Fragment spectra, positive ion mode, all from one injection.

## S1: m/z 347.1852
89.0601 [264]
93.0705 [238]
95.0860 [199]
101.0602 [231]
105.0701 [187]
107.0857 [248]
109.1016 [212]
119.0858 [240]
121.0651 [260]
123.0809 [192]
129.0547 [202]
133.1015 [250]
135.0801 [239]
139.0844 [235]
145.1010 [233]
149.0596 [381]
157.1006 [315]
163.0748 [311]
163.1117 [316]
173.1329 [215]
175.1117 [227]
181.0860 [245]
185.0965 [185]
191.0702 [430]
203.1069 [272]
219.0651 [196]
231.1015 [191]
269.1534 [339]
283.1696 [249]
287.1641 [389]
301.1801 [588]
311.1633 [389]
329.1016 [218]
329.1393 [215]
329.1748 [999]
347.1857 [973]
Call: Composition C20H27O5+; not identified further. (p = 0.99). RT = 282 s.
Annotated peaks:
- 93.0705: C7H9+
- 95.0860: C7H11+
- 101.0602: C5H9O2+
- 105.0701: C8H9+
- 107.0857: C8H11+
- 109.1016: C8H13+
- 119.0858: C9H11+
- 121.0651: C8H9O+
- 129.0547: C6H9O3+
- 149.0596: C9H9O2+
- 157.1006: C12H13+
- 163.0748: C10H11O2+
- 163.1117: C11H15O+
- 173.1329: C13H17+
- 175.1117: C12H15O+
- 181.0860: C10H13O3+
- 185.0965: C13H13O+
- 191.0702: C11H11O3+
- 203.1069: C13H15O2+
- 219.0651: C12H11O4+
- 231.1015: C14H15O3+
- 269.1534: C18H21O2+ loss of C2H6O3
- 283.1696: C19H23O2+ loss of CH2O2 + H2O
- 287.1641: C18H23O3+ loss of C2H4O2
- 301.1801: C19H25O3+ loss of CH2O2
- 329.1748: C20H25O4+ loss of H2O
- 347.1857: precursor

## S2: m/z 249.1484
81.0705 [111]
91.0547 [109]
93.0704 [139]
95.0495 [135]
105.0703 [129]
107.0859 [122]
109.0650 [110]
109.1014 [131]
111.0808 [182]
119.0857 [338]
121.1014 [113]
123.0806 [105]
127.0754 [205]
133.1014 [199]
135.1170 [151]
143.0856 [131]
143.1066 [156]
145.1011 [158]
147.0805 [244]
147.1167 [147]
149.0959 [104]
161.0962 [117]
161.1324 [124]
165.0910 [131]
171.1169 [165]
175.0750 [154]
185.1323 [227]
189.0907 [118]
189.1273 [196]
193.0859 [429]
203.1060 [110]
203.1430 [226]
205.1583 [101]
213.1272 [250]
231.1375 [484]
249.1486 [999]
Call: Composition C15H21O3+; not identified further. (p = 1.00). RT = 282 s.
Annotated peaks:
- 81.0705: C6H9+
- 91.0547: C7H7+
- 93.0704: C7H9+
- 95.0495: C6H7O+
- 105.0703: C8H9+
- 107.0859: C8H11+
- 109.0650: C7H9O+
- 109.1014: C8H13+
- 111.0808: C7H11O+
- 119.0857: C9H11+
- 127.0754: C7H11O2+
- 135.1170: C10H15+
- 143.0856: C11H11+
- 143.1066: C8H15O2+
- 147.0805: C10H11O+
- 147.1167: C11H15+
- 149.0959: C10H13O+
- 161.0962: C11H13O+ loss of C4H8O2
- 161.1324: C12H17+ loss of C3H4O3
- 165.0910: C10H13O2+ loss of C5H8O
- 171.1169: C13H15+ loss of C2H6O3
- 175.0750: C11H11O2+ loss of C4H10O
- 185.1323: C14H17+ loss of CH2O2 + H2O
- 189.0907: C12H13O2+ loss of C3H8O
- 189.1273: C13H17O+ loss of C2H4O2
- 193.0859: C11H13O3+ loss of C4H8
- 203.1060: C13H15O2+ loss of C2H6O
- 203.1430: C14H19O+ loss of CH2O2
- 205.1583: C14H21O+ loss of CO2
- 213.1272: C15H17O+ loss of 2 H2O
- 231.1375: C15H19O2+ loss of H2O
- 249.1486: precursor

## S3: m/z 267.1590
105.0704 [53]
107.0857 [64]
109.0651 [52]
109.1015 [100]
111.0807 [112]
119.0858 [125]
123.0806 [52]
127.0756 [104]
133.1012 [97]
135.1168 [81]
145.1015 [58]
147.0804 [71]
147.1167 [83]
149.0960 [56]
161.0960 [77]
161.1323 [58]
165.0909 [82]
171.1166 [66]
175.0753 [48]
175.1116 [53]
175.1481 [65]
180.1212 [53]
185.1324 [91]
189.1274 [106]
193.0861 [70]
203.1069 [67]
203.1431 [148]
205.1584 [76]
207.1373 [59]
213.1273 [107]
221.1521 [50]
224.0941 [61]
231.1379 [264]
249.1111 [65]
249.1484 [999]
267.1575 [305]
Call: Composition C15H23O4+; not identified further. (p = 1.00). RT = 283 s.
Annotated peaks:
- 105.0704: C8H9+
- 107.0857: C8H11+
- 109.0651: C7H9O+
- 109.1015: C8H13+
- 111.0807: C7H11O+
- 119.0858: C9H11+
- 127.0756: C7H11O2+
- 135.1168: C10H15+
- 147.0804: C10H11O+
- 147.1167: C11H15+
- 149.0960: C10H13O+
- 161.0960: C11H13O+
- 161.1323: C12H17+
- 165.0909: C10H13O2+
- 171.1166: C13H15+ loss of C2H8O4
- 175.1116: C12H15O+ loss of C3H8O3
- 175.1481: C13H19+ loss of C2H4O4
- 185.1324: C14H17+ loss of CH6O4
- 189.1274: C13H17O+ loss of C2H6O3
- 193.0861: C11H13O3+ loss of C4H10O
- 203.1069: C13H15O2+ loss of C2H8O2
- 203.1431: C14H19O+ loss of CH2O2 + H2O
- 205.1584: C14H21O+ loss of CH2O3
- 207.1373: C13H19O2+ loss of C2H4O2
- 213.1273: C15H17O+ loss of 3 H2O
- 231.1379: C15H19O2+ loss of 2 H2O
- 249.1484: C15H21O3+ loss of H2O
- 267.1575: precursor

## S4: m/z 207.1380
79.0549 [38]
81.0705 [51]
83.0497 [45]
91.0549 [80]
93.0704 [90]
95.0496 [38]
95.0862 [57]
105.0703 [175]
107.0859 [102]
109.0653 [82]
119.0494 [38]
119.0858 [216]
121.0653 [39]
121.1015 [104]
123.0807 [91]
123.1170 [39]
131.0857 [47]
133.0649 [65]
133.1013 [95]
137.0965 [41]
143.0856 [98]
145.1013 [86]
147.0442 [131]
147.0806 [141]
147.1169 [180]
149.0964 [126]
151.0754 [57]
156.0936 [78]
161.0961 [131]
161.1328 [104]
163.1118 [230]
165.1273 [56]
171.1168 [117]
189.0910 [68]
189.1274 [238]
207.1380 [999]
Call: Composition C13H19O2+; not identified further. (p = 1.00). RT = 285 s.
Annotated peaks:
- 79.0549: C6H7+
- 81.0705: C6H9+
- 83.0497: C5H7O+
- 91.0549: C7H7+
- 93.0704: C7H9+
- 95.0496: C6H7O+
- 95.0862: C7H11+
- 105.0703: C8H9+
- 107.0859: C8H11+
- 109.0653: C7H9O+ loss of C6H10O
- 119.0494: C8H7O+ loss of C5H12O
- 119.0858: C9H11+ loss of C4H8O2
- 121.0653: C8H9O+ loss of C5H10O
- 123.1170: C9H15+ loss of C4H4O2
- 133.0649: C9H9O+ loss of C4H10O
- 137.0965: C9H13O+ loss of C4H6O
- 143.0856: C11H11+ loss of C2H8O2
- 147.0806: C10H11O+ loss of C3H8O
- 147.1169: C11H15+ loss of C2H4O2
- 149.0964: C10H13O+ loss of C3H6O
- 151.0754: C9H11O2+ loss of C4H8
- 156.0936: C12H12+•
- 161.0961: C11H13O+ loss of C2H6O
- 161.1328: C12H17+ loss of CH2O2
- 163.1118: C11H15O+ loss of C2H4O
- 165.1273: C11H17O+ loss of C2H2O
- 171.1168: C13H15+ loss of 2 H2O
- 189.1274: C13H17O+ loss of H2O
- 207.1380: precursor

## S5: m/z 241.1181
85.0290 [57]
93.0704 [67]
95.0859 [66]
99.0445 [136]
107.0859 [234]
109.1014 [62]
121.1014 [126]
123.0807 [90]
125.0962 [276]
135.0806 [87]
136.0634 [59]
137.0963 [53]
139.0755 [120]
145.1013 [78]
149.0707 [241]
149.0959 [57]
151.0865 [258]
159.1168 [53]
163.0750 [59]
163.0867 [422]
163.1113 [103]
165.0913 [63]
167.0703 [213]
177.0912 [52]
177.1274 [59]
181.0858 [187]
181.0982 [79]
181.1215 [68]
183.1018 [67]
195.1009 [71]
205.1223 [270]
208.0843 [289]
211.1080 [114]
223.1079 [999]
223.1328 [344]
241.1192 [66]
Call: Ion C11H17N2O4+, likely [M+H]+ of C11H16N2O4; structure open. (p = 0.97). RT = 285 s.
Annotated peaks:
- 85.0290: C4H5O2+
- 93.0704: C7H9+
- 95.0859: C7H11+
- 99.0445: C5H7O2+
- 107.0859: C8H11+
- 109.1014: C8H13+
- 125.0962: C8H13O+
- 137.0963: C9H13O+
- 139.0755: C8H11O2+
- 149.0707: C8H9N2O+ loss of C3H8O3
- 149.0959: C10H13O+ loss of CH4N2O3
- 151.0865: C8H11N2O+ loss of C3H6O3
- 163.0750: C10H11O2+ loss of CH6N2O2
- 163.0867: C9H11N2O+ loss of C2H6O3
- 167.0703: C9H11O3+ loss of C2H6N2O
- 181.0858: C10H13O3+ loss of CH4N2O
- 181.0982: C9H13N2O2+ loss of C2H4O2
- 183.1018: C10H15O3+ loss of CH2N2O
- 208.0843: C10H12N2O3+•
- 211.1080: C10H15N2O3+ loss of CH2O
- 223.1079: C11H15N2O3+ loss of H2O
- 241.1192: precursor

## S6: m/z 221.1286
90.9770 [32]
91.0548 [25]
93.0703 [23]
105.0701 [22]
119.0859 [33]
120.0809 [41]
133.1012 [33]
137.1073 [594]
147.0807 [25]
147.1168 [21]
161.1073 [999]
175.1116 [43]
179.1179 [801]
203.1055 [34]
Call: Ion C12H17N2O2+, likely [M+H]+ of C12H16N2O2; structure open. Class: Benzene and substituted derivatives. (p = 0.98). RT = 286 s.
Annotated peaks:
- 120.0809: C8H10N+
- 137.1073: C8H13N2+ loss of C4H4O2
- 161.1073: C10H13N2+ loss of C2H4O2
- 179.1179: C10H15N2O+ loss of C2H2O
Possible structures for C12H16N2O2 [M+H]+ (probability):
- N-(2-acetamido-4,5-dimethylphenyl)acetamide, CC(=O)Nc1cc(C)c(C)cc1NC(C)=O, p=30%
- none of these, p=70%

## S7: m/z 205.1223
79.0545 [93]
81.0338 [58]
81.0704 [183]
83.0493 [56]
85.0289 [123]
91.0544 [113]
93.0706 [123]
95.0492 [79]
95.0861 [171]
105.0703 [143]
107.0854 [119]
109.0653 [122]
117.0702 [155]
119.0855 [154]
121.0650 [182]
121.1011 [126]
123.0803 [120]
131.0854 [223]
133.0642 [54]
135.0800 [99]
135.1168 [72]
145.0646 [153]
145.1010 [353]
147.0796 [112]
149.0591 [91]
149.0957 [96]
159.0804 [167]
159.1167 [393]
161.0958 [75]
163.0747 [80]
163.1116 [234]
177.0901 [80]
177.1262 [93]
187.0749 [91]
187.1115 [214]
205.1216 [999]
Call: Composition C13H17O2+; not identified further. (p = 1.00). RT = 287 s.
Annotated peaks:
- 79.0545: C6H7+
- 81.0338: C5H5O+
- 81.0704: C6H9+
- 83.0493: C5H7O+
- 85.0289: C4H5O2+
- 91.0544: C7H7+
- 93.0706: C7H9+
- 95.0492: C6H7O+
- 95.0861: C7H11+
- 105.0703: C8H9+
- 107.0854: C8H11+ loss of C5H6O2
- 109.0653: C7H9O+ loss of C6H8O
- 117.0702: C9H9+ loss of C4H8O2
- 119.0855: C9H11+ loss of C4H6O2
- 121.0650: C8H9O+ loss of C5H8O
- 133.0642: C9H9O+ loss of C4H8O
- 135.1168: C10H15+ loss of C3H2O2
- 145.0646: C10H9O+ loss of C3H8O
- 149.0591: C9H9O2+ loss of C4H8
- 149.0957: C10H13O+ loss of C3H4O
- 159.0804: C11H11O+ loss of C2H6O
- 159.1167: C12H15+ loss of CH2O2
- 161.0958: C11H13O+ loss of C2H4O
- 163.0747: C10H11O2+ loss of C3H6
- 163.1116: C11H15O+ loss of C2H2O
- 187.1115: C13H15O+ loss of H2O
- 205.1216: precursor

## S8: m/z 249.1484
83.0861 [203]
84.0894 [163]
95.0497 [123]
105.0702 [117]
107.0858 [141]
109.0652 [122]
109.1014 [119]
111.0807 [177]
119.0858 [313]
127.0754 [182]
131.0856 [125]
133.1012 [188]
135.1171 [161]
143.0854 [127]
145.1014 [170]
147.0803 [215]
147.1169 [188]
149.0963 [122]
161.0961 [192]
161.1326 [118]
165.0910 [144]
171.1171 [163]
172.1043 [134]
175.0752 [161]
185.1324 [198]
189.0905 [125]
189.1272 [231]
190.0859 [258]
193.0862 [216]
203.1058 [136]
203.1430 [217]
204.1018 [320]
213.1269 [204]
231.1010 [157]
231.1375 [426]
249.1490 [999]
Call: Composition C15H21O3+; not identified further. (p = 1.00). RT = 288 s.
Annotated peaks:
- 83.0861: C6H11+
- 95.0497: C6H7O+
- 105.0702: C8H9+
- 107.0858: C8H11+
- 109.0652: C7H9O+
- 109.1014: C8H13+
- 111.0807: C7H11O+
- 119.0858: C9H11+
- 127.0754: C7H11O2+
- 135.1171: C10H15+
- 143.0854: C11H11+
- 147.0803: C10H11O+
- 147.1169: C11H15+
- 149.0963: C10H13O+
- 161.0961: C11H13O+ loss of C4H8O2
- 161.1326: C12H17+ loss of C3H4O3
- 165.0910: C10H13O2+ loss of C5H8O
- 171.1171: C13H15+ loss of C2H6O3
- 175.0752: C11H11O2+ loss of C4H10O
- 185.1324: C14H17+ loss of CH2O2 + H2O
- 189.0905: C12H13O2+ loss of C3H8O
- 189.1272: C13H17O+ loss of C2H4O2
- 193.0862: C11H13O3+ loss of C4H8
- 203.1430: C14H19O+ loss of CH2O2
- 213.1269: C15H17O+ loss of 2 H2O
- 231.1375: C15H19O2+ loss of H2O
- 249.1490: precursor

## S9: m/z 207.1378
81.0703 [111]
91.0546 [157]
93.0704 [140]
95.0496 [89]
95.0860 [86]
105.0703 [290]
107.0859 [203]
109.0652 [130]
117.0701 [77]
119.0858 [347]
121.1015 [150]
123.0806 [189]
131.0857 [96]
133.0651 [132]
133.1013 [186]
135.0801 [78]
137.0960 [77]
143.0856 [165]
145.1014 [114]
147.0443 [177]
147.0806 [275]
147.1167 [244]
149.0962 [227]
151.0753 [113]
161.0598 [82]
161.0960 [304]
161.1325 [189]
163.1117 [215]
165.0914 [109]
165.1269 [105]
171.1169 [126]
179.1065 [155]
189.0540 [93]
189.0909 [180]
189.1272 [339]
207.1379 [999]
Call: Composition C13H19O2+; not identified further. (p = 1.00). RT = 291 s.
Annotated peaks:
- 81.0703: C6H9+
- 91.0546: C7H7+
- 93.0704: C7H9+
- 95.0496: C6H7O+
- 95.0860: C7H11+
- 105.0703: C8H9+
- 107.0859: C8H11+
- 109.0652: C7H9O+ loss of C6H10O
- 117.0701: C9H9+ loss of C4H10O2
- 119.0858: C9H11+ loss of C4H8O2
- 133.0651: C9H9O+ loss of C4H10O
- 137.0960: C9H13O+ loss of C4H6O
- 143.0856: C11H11+ loss of C2H8O2
- 147.0806: C10H11O+ loss of C3H8O
- 147.1167: C11H15+ loss of C2H4O2
- 149.0962: C10H13O+ loss of C3H6O
- 151.0753: C9H11O2+ loss of C4H8
- 161.0960: C11H13O+ loss of C2H6O
- 161.1325: C12H17+ loss of CH2O2
- 163.1117: C11H15O+ loss of C2H4O
- 165.0914: C10H13O2+ loss of C3H6
- 165.1269: C11H17O+ loss of C2H2O
- 171.1169: C13H15+ loss of 2 H2O
- 179.1065: C11H15O2+ loss of C2H4
- 189.1272: C13H17O+ loss of H2O
- 207.1379: precursor

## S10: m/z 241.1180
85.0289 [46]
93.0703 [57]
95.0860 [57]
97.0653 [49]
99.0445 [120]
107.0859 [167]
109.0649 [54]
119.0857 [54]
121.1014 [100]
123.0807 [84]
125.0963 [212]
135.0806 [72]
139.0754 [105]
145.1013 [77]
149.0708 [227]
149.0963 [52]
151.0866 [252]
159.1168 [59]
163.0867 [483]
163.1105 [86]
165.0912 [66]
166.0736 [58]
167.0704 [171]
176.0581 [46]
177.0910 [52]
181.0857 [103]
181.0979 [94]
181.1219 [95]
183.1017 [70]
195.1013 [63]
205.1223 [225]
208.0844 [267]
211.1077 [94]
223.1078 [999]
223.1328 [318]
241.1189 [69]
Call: Ion C11H17N2O4+, likely [M+H]+ of C11H16N2O4; structure open. (p = 0.98). RT = 291 s.
Annotated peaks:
- 85.0289: C4H5O2+
- 93.0703: C7H9+
- 95.0860: C7H11+
- 97.0653: C6H9O+
- 99.0445: C5H7O2+
- 107.0859: C8H11+
- 109.0649: C7H9O+
- 119.0857: C9H11+
- 125.0963: C8H13O+
- 139.0754: C8H11O2+
- 149.0708: C8H9N2O+ loss of C3H8O3
- 149.0963: C10H13O+ loss of CH4N2O3
- 151.0866: C8H11N2O+ loss of C3H6O3
- 163.0867: C9H11N2O+ loss of C2H6O3
- 167.0704: C9H11O3+ loss of C2H6N2O
- 181.0857: C10H13O3+ loss of CH4N2O
- 181.0979: C9H13N2O2+ loss of C2H4O2
- 183.1017: C10H15O3+ loss of CH2N2O
- 208.0844: C10H12N2O3+•
- 211.1077: C10H15N2O3+ loss of CH2O
- 223.1078: C11H15N2O3+ loss of H2O
- 241.1189: precursor

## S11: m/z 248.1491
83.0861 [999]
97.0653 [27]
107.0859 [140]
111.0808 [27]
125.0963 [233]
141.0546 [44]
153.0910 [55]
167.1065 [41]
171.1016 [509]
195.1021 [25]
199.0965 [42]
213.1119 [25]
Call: Ion C11H22NO5+, likely [M+NH4]+ of C11H18O5; structure open. (p = 0.90). RT = 292 s.
Annotated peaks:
- 83.0861: C6H11+
- 107.0859: C8H11+
- 125.0963: C8H13O+
- 153.0910: C9H13O2+ loss of C2H9NO3
- 167.1065: C10H15O2+ loss of CH7NO3
- 171.1016: C9H15O3+ loss of C2H7NO2
- 199.0965: C10H15O4+ loss of CH7NO

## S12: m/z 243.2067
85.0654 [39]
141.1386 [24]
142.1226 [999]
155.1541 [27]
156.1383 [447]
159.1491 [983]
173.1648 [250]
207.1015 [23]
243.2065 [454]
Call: Ion C13H27N2O2+, likely [M+H]+ of C13H26N2O2; structure open. (p = 0.98). RT = 294 s.
Annotated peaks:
- 142.1226: C8H16NO+
- 156.1383: C9H18NO+ loss of C4H9NO
- 159.1491: C8H19N2O+ loss of C5H8O
- 173.1648: C9H21N2O+ loss of C4H6O
- 243.2065: precursor
Possible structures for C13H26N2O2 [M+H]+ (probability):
- N-[4-(butanoylamino)butyl]-3-methylbutanamide, CCCC(=O)NCCCCNC(=O)CC(C)C, p=28%
- CCCCC(=O)NCCCCNC(=O)CCC (in silico), p=3%
- none of these, p=69%

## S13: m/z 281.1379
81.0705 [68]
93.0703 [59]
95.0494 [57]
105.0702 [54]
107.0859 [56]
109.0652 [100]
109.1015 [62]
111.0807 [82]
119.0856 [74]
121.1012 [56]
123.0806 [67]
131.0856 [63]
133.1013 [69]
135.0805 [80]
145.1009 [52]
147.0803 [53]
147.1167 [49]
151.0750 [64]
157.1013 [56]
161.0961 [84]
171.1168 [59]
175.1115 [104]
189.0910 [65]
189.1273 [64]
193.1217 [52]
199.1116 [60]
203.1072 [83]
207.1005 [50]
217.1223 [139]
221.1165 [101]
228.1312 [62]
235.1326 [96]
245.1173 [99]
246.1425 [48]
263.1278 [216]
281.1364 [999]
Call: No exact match. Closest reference: artemisinin, CC1CCC2C(C)C(=O)OC3OC4(C)CCC1C32OO4 ([M+H-H2O]+ 265.1434), shifted by +15.9949 (+O). That gives C15H21O5+. The formula is firmer than the structure. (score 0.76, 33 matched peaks). RT = 294 s.
Annotated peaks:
- 81.0705: C6H9+
- 93.0703: C7H9+
- 95.0494: C6H7O+
- 105.0702: C8H9+
- 107.0859: C8H11+
- 109.0652: C7H9O+
- 111.0807: C7H11O+
- 119.0856: C9H11+
- 147.0803: C10H11O+
- 151.0750: C9H11O2+
- 161.0961: C11H13O+
- 175.1115: C12H15O+
- 189.0910: C12H13O2+ loss of C3H8O3
- 189.1273: C13H17O+ loss of C2H4O4
- 193.1217: C12H17O2+ loss of C3H4O3
- 199.1116: C14H15O+ loss of CH6O4
- 203.1072: C13H15O2+ loss of C2H6O3
- 217.1223: C14H17O2+ loss of CH2O2 + H2O
- 221.1165: C13H17O3+ loss of C2H4O2
- 235.1326: C14H19O3+ loss of CH2O2
- 245.1173: C15H17O3+ loss of 2 H2O
- 263.1278: C15H19O4+ loss of H2O
- 281.1364: precursor

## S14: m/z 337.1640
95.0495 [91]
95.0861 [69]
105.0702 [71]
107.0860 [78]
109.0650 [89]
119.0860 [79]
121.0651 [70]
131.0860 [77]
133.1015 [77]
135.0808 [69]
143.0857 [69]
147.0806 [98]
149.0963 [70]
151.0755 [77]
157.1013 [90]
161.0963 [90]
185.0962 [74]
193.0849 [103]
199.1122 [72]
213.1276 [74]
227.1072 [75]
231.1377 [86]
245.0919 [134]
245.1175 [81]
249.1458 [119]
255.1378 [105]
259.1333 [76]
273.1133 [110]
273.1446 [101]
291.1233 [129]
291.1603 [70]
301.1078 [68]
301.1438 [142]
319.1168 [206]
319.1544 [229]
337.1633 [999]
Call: Composition C18H25O6+; not identified further. (p = 0.94). RT = 295 s.
Annotated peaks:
- 95.0495: C6H7O+
- 95.0861: C7H11+
- 105.0702: C8H9+
- 107.0860: C8H11+
- 109.0650: C7H9O+
- 119.0860: C9H11+
- 121.0651: C8H9O+
- 143.0857: C11H11+
- 147.0806: C10H11O+
- 149.0963: C10H13O+
- 151.0755: C9H11O2+
- 157.1013: C12H13+
- 161.0963: C11H13O+
- 185.0962: C13H13O+
- 199.1122: C14H15O+
- 213.1276: C15H17O+
- 227.1072: C15H15O2+
- 231.1377: C15H19O2+
- 245.1175: C15H17O3+ loss of C3H8O3
- 255.1378: C17H19O2+ loss of CH6O4
- 259.1333: C16H19O3+ loss of C2H6O3
- 273.1133: C16H17O4+ loss of C2H8O2
- 291.1233: C16H19O5+ loss of C2H6O
- 291.1603: C17H23O4+ loss of CH2O2
- 301.1438: C18H21O4+ loss of 2 H2O
- 319.1544: C18H23O5+ loss of H2O
- 337.1633: precursor

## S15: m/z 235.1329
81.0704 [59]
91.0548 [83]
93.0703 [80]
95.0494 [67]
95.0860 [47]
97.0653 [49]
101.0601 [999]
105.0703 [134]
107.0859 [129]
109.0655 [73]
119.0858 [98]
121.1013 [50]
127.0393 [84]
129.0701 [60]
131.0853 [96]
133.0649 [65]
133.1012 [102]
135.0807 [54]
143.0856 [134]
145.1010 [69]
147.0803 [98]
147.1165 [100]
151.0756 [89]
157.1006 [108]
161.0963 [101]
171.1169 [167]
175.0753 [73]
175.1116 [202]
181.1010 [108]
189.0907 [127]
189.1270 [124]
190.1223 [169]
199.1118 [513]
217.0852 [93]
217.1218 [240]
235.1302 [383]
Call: Composition C14H19O3+; not identified further. (p = 1.00). RT = 296 s.
Annotated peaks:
- 81.0704: C6H9+
- 91.0548: C7H7+
- 93.0703: C7H9+
- 95.0494: C6H7O+
- 95.0860: C7H11+
- 97.0653: C6H9O+
- 101.0601: C5H9O2+
- 105.0703: C8H9+
- 107.0859: C8H11+
- 109.0655: C7H9O+
- 119.0858: C9H11+
- 127.0393: C6H7O3+
- 129.0701: C10H9+
- 133.0649: C9H9O+
- 143.0856: C11H11+ loss of C3H8O3
- 147.0803: C10H11O+ loss of C4H8O2
- 147.1165: C11H15+ loss of C3H4O3
- 151.0756: C9H11O2+ loss of C5H8O
- 157.1006: C12H13+ loss of C2H6O3
- 161.0963: C11H13O+ loss of C3H6O2
- 171.1169: C13H15+ loss of CH2O2 + H2O
- 175.0753: C11H11O2+ loss of C3H8O
- 175.1116: C12H15O+ loss of C2H4O2
- 181.1010: C14H13+ loss of 3 H2O
- 189.0907: C12H13O2+ loss of C2H6O
- 189.1270: C13H17O+ loss of CH2O2
- 199.1118: C14H15O+ loss of 2 H2O
- 217.1218: C14H17O2+ loss of H2O

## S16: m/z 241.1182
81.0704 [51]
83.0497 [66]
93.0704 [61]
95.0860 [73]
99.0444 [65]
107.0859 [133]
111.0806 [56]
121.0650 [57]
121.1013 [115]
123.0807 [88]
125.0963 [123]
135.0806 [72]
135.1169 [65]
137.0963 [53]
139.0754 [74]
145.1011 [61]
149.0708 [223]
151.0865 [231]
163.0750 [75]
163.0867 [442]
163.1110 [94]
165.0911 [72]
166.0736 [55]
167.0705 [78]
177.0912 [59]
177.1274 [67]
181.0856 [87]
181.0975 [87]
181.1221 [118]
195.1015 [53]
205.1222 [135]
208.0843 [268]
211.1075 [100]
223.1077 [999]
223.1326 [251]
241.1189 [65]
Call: Ion C11H17N2O4+, likely [M+H]+ of C11H16N2O4; structure open. (p = 0.98). RT = 297 s.
Annotated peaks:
- 81.0704: C6H9+
- 83.0497: C5H7O+
- 93.0704: C7H9+
- 95.0860: C7H11+
- 99.0444: C5H7O2+
- 107.0859: C8H11+
- 111.0806: C7H11O+
- 121.0650: C8H9O+
- 125.0963: C8H13O+
- 135.1169: C10H15+
- 137.0963: C9H13O+
- 139.0754: C8H11O2+
- 149.0708: C8H9N2O+ loss of C3H8O3
- 151.0865: C8H11N2O+ loss of C3H6O3
- 163.0750: C10H11O2+ loss of CH6N2O2
- 163.0867: C9H11N2O+ loss of C2H6O3
- 167.0705: C9H11O3+ loss of C2H6N2O
- 181.0856: C10H13O3+ loss of CH4N2O
- 181.0975: C9H13N2O2+ loss of C2H4O2
- 208.0843: C10H12N2O3+•
- 211.1075: C10H15N2O3+ loss of CH2O
- 223.1077: C11H15N2O3+ loss of H2O
- 241.1189: precursor

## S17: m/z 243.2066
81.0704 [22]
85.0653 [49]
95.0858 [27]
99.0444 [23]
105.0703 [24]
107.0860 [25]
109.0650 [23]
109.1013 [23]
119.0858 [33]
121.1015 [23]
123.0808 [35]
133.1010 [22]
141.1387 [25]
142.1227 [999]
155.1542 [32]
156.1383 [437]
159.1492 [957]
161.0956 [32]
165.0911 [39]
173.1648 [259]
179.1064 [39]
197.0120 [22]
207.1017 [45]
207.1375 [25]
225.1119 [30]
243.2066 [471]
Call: Ion C13H27N2O2+, likely [M+H]+ of C13H26N2O2; structure open. (p = 0.99). RT = 299 s.
Annotated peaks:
- 85.0653: C5H9O+
- 142.1227: C8H16NO+
- 156.1383: C9H18NO+ loss of C4H9NO
- 159.1492: C8H19N2O+ loss of C5H8O
- 173.1648: C9H21N2O+ loss of C4H6O
- 243.2066: precursor
Possible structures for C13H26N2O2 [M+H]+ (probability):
- N-[4-(butanoylamino)butyl]-3-methylbutanamide, CCCC(=O)NCCCCNC(=O)CC(C)C, p=28%
- CCCCC(=O)NCCCCNC(=O)CCC (in silico), p=3%
- none of these, p=69%

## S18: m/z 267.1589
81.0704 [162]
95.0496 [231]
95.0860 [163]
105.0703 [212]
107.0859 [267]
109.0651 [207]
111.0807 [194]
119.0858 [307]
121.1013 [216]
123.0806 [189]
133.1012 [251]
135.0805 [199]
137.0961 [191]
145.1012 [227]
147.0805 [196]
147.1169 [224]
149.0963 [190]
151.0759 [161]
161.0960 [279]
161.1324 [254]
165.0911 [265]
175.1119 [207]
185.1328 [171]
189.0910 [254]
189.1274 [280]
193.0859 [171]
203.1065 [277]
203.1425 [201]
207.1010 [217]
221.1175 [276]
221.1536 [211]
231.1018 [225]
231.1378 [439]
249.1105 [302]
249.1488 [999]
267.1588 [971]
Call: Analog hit: parthenolide | C=C1C(=O)OC2C1CCC(C)=CCCC1(C)OC21 | [M+H]+ | delta +18.0106 | +H2O. That gives C15H23O4+. Treat the relationship as a lead only. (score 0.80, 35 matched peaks). RT = 300 s.
Annotated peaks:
- 81.0704: C6H9+
- 95.0860: C7H11+
- 105.0703: C8H9+
- 107.0859: C8H11+
- 109.0651: C7H9O+
- 111.0807: C7H11O+
- 119.0858: C9H11+
- 137.0961: C9H13O+
- 147.0805: C10H11O+
- 147.1169: C11H15+
- 149.0963: C10H13O+
- 151.0759: C9H11O2+
- 161.0960: C11H13O+
- 161.1324: C12H17+
- 165.0911: C10H13O2+
- 175.1119: C12H15O+ loss of C3H8O3
- 185.1328: C14H17+ loss of CH6O4
- 189.0910: C12H13O2+ loss of C3H10O2
- 189.1274: C13H17O+ loss of C2H6O3
- 193.0859: C11H13O3+ loss of C4H10O
- 203.1065: C13H15O2+ loss of C2H8O2
- 203.1425: C14H19O+ loss of CH2O2 + H2O
- 207.1010: C12H15O3+ loss of C3H8O
- 221.1175: C13H17O3+ loss of C2H6O
- 221.1536: C14H21O2+ loss of CH2O2
- 231.1378: C15H19O2+ loss of 2 H2O
- 249.1488: C15H21O3+ loss of H2O
- 267.1588: precursor

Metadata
Source given for the study: environmental samples
MS platform: Q Exactive
Study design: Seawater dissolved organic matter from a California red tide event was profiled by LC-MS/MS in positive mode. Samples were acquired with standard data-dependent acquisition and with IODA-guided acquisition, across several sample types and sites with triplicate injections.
Method: IODA acquisition, positive mode
Material: seawater dissolved organic matter
Title: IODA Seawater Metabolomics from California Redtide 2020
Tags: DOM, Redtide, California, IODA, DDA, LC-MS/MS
